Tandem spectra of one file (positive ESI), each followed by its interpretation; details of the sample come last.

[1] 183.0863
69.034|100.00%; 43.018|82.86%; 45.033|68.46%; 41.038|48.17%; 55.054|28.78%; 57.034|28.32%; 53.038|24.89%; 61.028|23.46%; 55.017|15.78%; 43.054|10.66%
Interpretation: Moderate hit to Mannitol, OCC(O)C(O)C(O)C(O)CO; C6H14O6 as [M+H]+. The formula is firmer than the structure. Retention 1.2 min.
Peaks:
- 41.038 = C3H5+
- 43.018 = C2H3O+
- 43.054 = C3H7+
- 45.033 = C2H5O+
- 53.038 = C4H5+
- 55.054 = C4H7+
- 57.034 = C3H5O+
- 61.028 = C2H5O2+
- 69.034 = C4H5O+

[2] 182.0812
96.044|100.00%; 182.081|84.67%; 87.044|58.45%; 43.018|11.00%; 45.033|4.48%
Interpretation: Likely formula C9H12NO3 ([M]+, ion C9H12NO3+). Retention 1.2 min.
Peaks:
- 43.018 = C2H3O+
- 45.033 = C2H5O+
- 87.044 = C4H7O2+ loss of C5H5NO
- 96.044 = C5H6NO+ loss of C4H6O2
- 182.081 = C9H12NO3+ precursor
Possible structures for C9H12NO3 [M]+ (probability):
- O=C(O)CCC[n+]1cccc(O)c1 (in silico) (0.20)
- something else (0.80)

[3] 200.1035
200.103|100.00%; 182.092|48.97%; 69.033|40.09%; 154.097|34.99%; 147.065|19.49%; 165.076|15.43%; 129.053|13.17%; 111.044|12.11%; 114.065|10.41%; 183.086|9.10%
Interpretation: Likely formula C8H13N3O3 ([M+H]+, ion C8H14N3O3+). Retention 1.2 min.
Peaks:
- 69.033 = C4H5O+
- 111.044 = C6H7O2+ loss of C2H7N3O
- 114.065 = C4H8N3O+ loss of C4H6O2
- 154.097 = C7H12N3O+ loss of CH2O2
- 182.092 = C8H12N3O2+ loss of H2O
- 200.103 = C8H14N3O3+ precursor
Possible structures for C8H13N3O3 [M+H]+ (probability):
- 4-(2-imino-3-methyl-5-oxoimidazolidin-1-yl)butanoic acid, CN1CC(=O)N(CCCC(=O)O)C1=N (0.26)
- something else (0.74)

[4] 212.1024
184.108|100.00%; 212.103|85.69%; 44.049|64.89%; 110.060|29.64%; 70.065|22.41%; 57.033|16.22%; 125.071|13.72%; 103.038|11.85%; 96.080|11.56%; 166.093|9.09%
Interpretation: Likely formula C9H13N3O3 ([M+H]+, ion C9H14N3O3+). Retention 1.2 min.
Peaks:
- 44.049 = C2H6N+
- 57.033 = C3H5O+
- 70.065 = C4H8N+
- 96.080 = C6H10N+
- 103.038 = C4H7O3+
- 110.060 = C6H8NO+
- 125.071 = C6H9N2O+ loss of C3H5NO2
- 184.108 = C8H14N3O2+ loss of CO
- 212.103 = C9H14N3O3+ precursor

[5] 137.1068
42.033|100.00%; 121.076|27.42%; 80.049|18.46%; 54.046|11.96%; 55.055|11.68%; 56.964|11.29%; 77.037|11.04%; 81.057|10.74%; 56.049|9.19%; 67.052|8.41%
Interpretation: Likely formula C8H12N2 ([M+H]+, ion C8H13N2+). Retention 1.2 min.
Peaks:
- 42.033 = C2H4N+ loss of C6H9N
- 55.055 = C4H7+ loss of C4H6N2
- 56.049 = C3H6N+ loss of C5H7N
- 80.049 = C5H6N+ loss of C3H7N
- 121.076 = C7H9N2+ loss of CH4
Possible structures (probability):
- 2,3,5,6-Tetramethylpyrazine, Cc1nc(C)c(C)nc1C as [M+H]+ (0.23)
- 5-Ethyl-2,3-dimethylpyrazine, CCc1cnc(C)c(C)n1 as [M+H]+ (0.15)
- 2-ethyl-3,5-dimethylpyrazine, CCc1ncc(C)nc1C as [M+H]+ (0.10)
- 1,2,4,5-tetramethylpyrimidin-1-ium, Cc1c[n+](C)c(C)nc1C as [M]+ (0.07)
- 1,2,3,6-tetramethylpyrazin-1-ium, Cc1ncc(C)[n+](C)c1C as [M]+ (0.07)
- something else (0.38)

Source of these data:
Species: Penicillium atrosanguineum
Instrument: 6545 Q-TOF LC/MS
Preparation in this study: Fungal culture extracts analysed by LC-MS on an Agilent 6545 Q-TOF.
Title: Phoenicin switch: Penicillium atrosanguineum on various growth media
